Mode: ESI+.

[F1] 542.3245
86.0973	13	C5H12N+
104.1071	60	C5H14NO+
105.1129	6
123.0429	6
125.0028	14
146.9828	24	C2H5NaO4P+
184.0737	100
185.0842	5
337.2723	15
338.2790	5
347.3048	4
439.2353	6
483.2490	55	C23H41NaO7P+ (C3H9N lost)
484.2482	19	C22H40NNaO7P+ (C4H10 lost)
Composition C26H50NNaO7P+; not identified further. Estimated probability 0.99. Retention 6.6 min.

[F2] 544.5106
97.0958	3
135.1197	5
176.0738	4
247.2363	3
252.2664	10
253.2800	6
262.2527	5	C18H32N+
264.2678	100	C18H34N+
265.2693	12
266.2763	7
282.2740	18
283.2926	3
483.2260	3
Lipid: Cer 18:1;O2/18:2 (C36H67NO3, [M+H-H2O]+). Retention 11.1 min.

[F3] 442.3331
91.0553	3	C7H7+
103.0550	4	C8H7+
108.0923	1
120.0809	100	C8H10N+
121.0663	6	C8H9O+
121.0863	12
131.0508	2	C9H7O+
133.1015	2	C10H13+
135.0826	2
163.0746	4	C10H11O2+
163.1455	1
177.0656	1
180.1036	32	C10H14NO2+
181.1045	2
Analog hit: FA 18:2 amide of phenylalanine | [M+H]+ | delta +14.0157 | +CH2. Likely C28H43NO3, observed as [M+H]+. Most simply one more CH2 (methylated form or homolog), position undetermined. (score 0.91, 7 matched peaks). Retention 8.8 min.

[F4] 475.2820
120.0806	13
134.9833	29
135.1150	5
166.0842	6
167.0948	5
176.9920	4	C3H7NaO5P+
209.0192	21	C4H11NaO6P+
341.3061	63	C21H41O3+
342.3083	24
381.2992	16	C21H42NaO4+ (CH3O3P lost)
443.2522	6	C21H41NaO6P+ (CH4O lost)
457.2421	4
457.2747	4	C22H43NaO6P+ (H2O lost)
475.2808	100	C22H45NaO7P+ (precursor)
C22H45NaO7P+ fits the precursor and fragments; [M+Na]+ of C22H45O7P. Structure not assigned. Retention 8.7 min.

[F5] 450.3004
93.0735	5
103.0505	5
105.0699	6	C8H9+
113.0013	14
120.0816	29	C8H10N+
121.0835	5
139.0409	5	C7H7O3+
157.1012	6	C12H13+
166.0876	9	C9H12NO2+
184.0716	8
188.0697	59
189.0715	8
303.2247	6
450.3001	100	C27H41NNaO3+ (precursor)
C27H41NNaO3+; most likely C27H41NO3 as [M+Na]+. No structure assigned. Another ion of the same compound would help confirm this. Estimated probability 0.93. Retention 8.2 min.

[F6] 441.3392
95.0860	17	C7H11+
105.0698	14	C8H9+
107.0825	13
135.1118	11
146.1041	10
149.0934	17
149.1299	25
165.0902	100	C10H13O2+
166.0928	18
177.0908	14	C11H13O2+
191.1063	17	C12H15O2+
205.1197	14
216.1123	9
300.1450	11
Composition C29H45O3+; not identified further. Estimated probability 0.94. Retention 9.3 min.
Candidates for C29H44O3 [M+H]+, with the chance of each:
0.27 Vatiquinone, CC(C)=CCCC(C)=CCCC(C)=CCCC(C)(O)CCC1=C(C)C(=O)C(C)=C(C)C1=O
0.06 13'-hydroxy-alpha-tocotrienol, CC(=CCCC(C)=CCCC(C)=CCCC1(C)CCc2c(C)c(O)c(C)c(C)c2O1)CO
0.67 other

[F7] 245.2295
79.0569	16
91.0558	100	C7H7+
92.0589	13
93.0717	25	C7H9+
95.0866	16	C7H11+
103.0559	20	C8H7+
105.0699	90	C8H9+
107.0857	30	C8H11+
117.0706	13	C9H9+
119.0885	33
121.1028	18	C9H13+
131.0910	22
133.1034	34	C10H13+
147.1174	16	C11H15+ (C7H14 lost)
Composition C18H29+; not identified further. May be an in-source fragment. Estimated probability 1.00. Retention 7.8 min.

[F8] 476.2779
81.0694	8	C6H9+
93.0720	19	C7H9+
94.0721	8
95.0848	10	C7H11+
98.9864	12
107.0879	9
109.0994	14
135.1199	14
149.1339	9	C11H17+
161.1321	11	C12H17+
304.2642	29	C20H34NO+
305.2634	8
335.2598	100	C21H35O3+
336.2592	25
Composition C23H43NO7P+; not identified further. Estimated probability 0.98. Retention 6.1 min.

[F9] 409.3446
84.0815	100	C5H10N+
95.0843	17	C7H11+
107.0821	7	C3H11N2O2+
112.0769	7	C6H10NO+
119.0805	6	C4H11N2O2+
121.1027	7	C9H13+
123.1160	6	C9H15+
129.1014	33	C6H13N2O+
130.0847	64
130.1118	8
147.1164	30	C11H15+
175.1188	6
207.1235	6
392.3111	6
C24H45N2O3+; most likely C24H44N2O3 as [M+H]+. No structure assigned. Estimated probability 0.95. Retention 6.6 min.

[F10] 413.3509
84.0702	12
84.0793	12
112.0857	42	C5H10N3+
115.0866	25	C5H11N2O+
116.0705	60	C5H10NO2+
130.0996	20
141.0634	9
158.0941	95
175.1212	100
354.3018	47	C21H40NO3+ (CH5N3 lost)
355.3052	13
356.3088	11
396.3207	18	C22H42N3O3+ (NH3 lost)
413.3470	54	C22H45N4O3+ (precursor)
Tentative: C16:0 N-Acyl Arginine (C22H44N4O3, [M+H]+), CCCCCCCCCCCCCCCC(=O)NC(CCCN=C(N)N)C(=O)O, or a close isomer. Branching and double-bond position are not determined by this spectrum. Retention 7.1 min.

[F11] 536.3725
95.0889	9
98.9882	7
104.1075	17	C5H14NO+
105.1109	6
125.0043	5
126.0960	6
148.0036	6
184.0495	11
184.0735	100	C5H15NO4P+
301.1573	6
364.3519	5
377.3459	6	C25H45O2+
395.3499	35	C25H47O3+
396.3655	19
Composition C27H55NO7P+; not identified further. Class: Glycerophospholipids. Estimated probability 0.96. Retention 8.0 min.

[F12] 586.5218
82.0636	2
91.0528	2
93.0707	2
96.0809	2
142.9409	3
164.9227	2
176.1112	2
247.2296	2
252.2730	11
264.2688	100	C18H34N+
265.2742	14
266.2750	2
282.2816	16	C18H36NO+
283.2808	3
C38H68NO3+; most likely C38H67NO3 as [M+H]+. No structure assigned. Estimated probability 0.99. Retention 10.8 min.

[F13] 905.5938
113.0030	7
133.0930	5
169.0260	100	C4H10O5P+
170.0315	6
171.0343	7	C4H13O3P2+
184.0718	9
341.3055	90	C21H41O3+
342.3065	20
435.2913	54
436.2288	6
436.2944	13
475.2844	7
546.3555	6
547.2150	9
Composition C44H91O14P2+; not identified further. Estimated probability 0.92. Retention 8.5 min.

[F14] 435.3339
109.1012	13	C8H13+
112.0886	18
115.0852	12	C5H11N2O+
116.0712	35	C5H10NO2+
130.0973	13	C5H12N3O+
133.1005	10	C10H13+
158.0925	100	C6H12N3O2+
159.0958	5
175.1172	82
176.1223	8
355.2075	5
376.2845	21	C23H38NO3+ (CH5N3 lost)
418.3151	9
435.3329	58	C24H43N4O3+ (precursor)
C24H43N4O3+; most likely C24H42N4O3 as [M+H]+. No structure assigned. Estimated probability 0.95. Retention 6.4 min.

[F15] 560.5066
95.0870	3
107.0717	3
111.0372	2
121.1027	3
135.1162	3
177.0972	2
177.1680	2
250.2157	2
250.2578	10
262.2540	100	C18H32N+
263.2560	23
264.2561	4
280.2648	12	C18H34NO+
281.2742	4
C36H66NO3+; most likely C36H65NO3 as [M+H]+. No structure assigned. Estimated probability 0.96. Retention 10.4 min.

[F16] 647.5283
85.0919	5
184.0745	5
199.0210	9	C6H8NaO6+
326.3108	10
331.2052	5
332.2284	4
335.2567	100
336.2570	15
337.2655	6
348.2856	5
349.2928	5
471.3815	10	C29H52NaO3+
472.3759	4
645.4321	5
Composition C38H72NaO6+; not identified further. Estimated probability 0.94. Retention 7.9 min.

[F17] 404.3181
93.0693	1
103.0548	8	C8H7+
107.0506	2	C7H7O+
120.0811	100	C8H10N+
121.0848	10
131.0496	2	C9H7O+
149.0570	3
166.0869	12	C9H12NO2+
167.0922	1
C25H41NO3, seen as [M+H]+. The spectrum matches Phe-C16:0, C(=O)(O)C(Cc1ccccc1)NC(=O)CCCCCCCCCCCCCCC (MSI level 2). Alternative with the same formula: FA 16:0 amide of phenylalanine. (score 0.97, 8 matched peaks). Retention 8.6 min.

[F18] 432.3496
93.0736	4
103.0567	15
107.0305	3
110.0696	4
113.0024	3
120.0820	100	C8H10N+
121.0833	5
131.0488	6	C9H7O+
135.0824	4
166.0882	29	C9H12NO2+
169.0296	3
[M+H]+ of C27H45NO3; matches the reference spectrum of CCCCCCCCCCCCCCCCCC(=O)NC(Cc1ccccc1)C(=O)O. Chain isomers are possible. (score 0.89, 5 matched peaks). Retention 9.2 min.

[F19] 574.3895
86.1002	3
104.1062	17	C5H14NO+
117.0634	2
117.0880	3
124.9975	5
143.0102	2
151.0767	4	C9H11O2+
175.1436	3
184.0750	100
185.0723	8
187.0408	3
258.0864	3
391.3294	3
574.3978	10
lysophosphatidylcholine; LPC 22:3; C30H56NO7P; [M+H]+. Retention 7.3 min.

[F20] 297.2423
79.0545	16	C6H7+
81.0712	43	C6H9+
91.0569	27
93.0687	49	C7H9+
95.0854	100	C7H11+
105.0678	39
107.0850	23	C8H11+
109.1009	53	C8H13+
119.0858	28	C9H11+
121.1032	20	C9H13+
131.0863	35	C10H11+
133.1008	20	C10H13+
135.1182	26	C10H15+
149.1328	15	C11H17+
Composition C18H33O3+; not identified further. Estimated probability 1.00. Retention 5.8 min.

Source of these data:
Source: Mus musculus
Instrument: maXis
Preparation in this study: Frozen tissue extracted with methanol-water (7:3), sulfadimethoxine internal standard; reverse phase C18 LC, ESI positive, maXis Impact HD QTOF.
This injection: treatment: gavage of Glycocholic acid; material: jejunum; health: healthy; method: C18 reverse phase, ESI positive, maXis Impact HD; background: antibiotic treated (ampicillin, vancomycin, neomycin, metronidazole); extract: methanol-water (7:3)
Project: Antibiotic Mice All Tissue
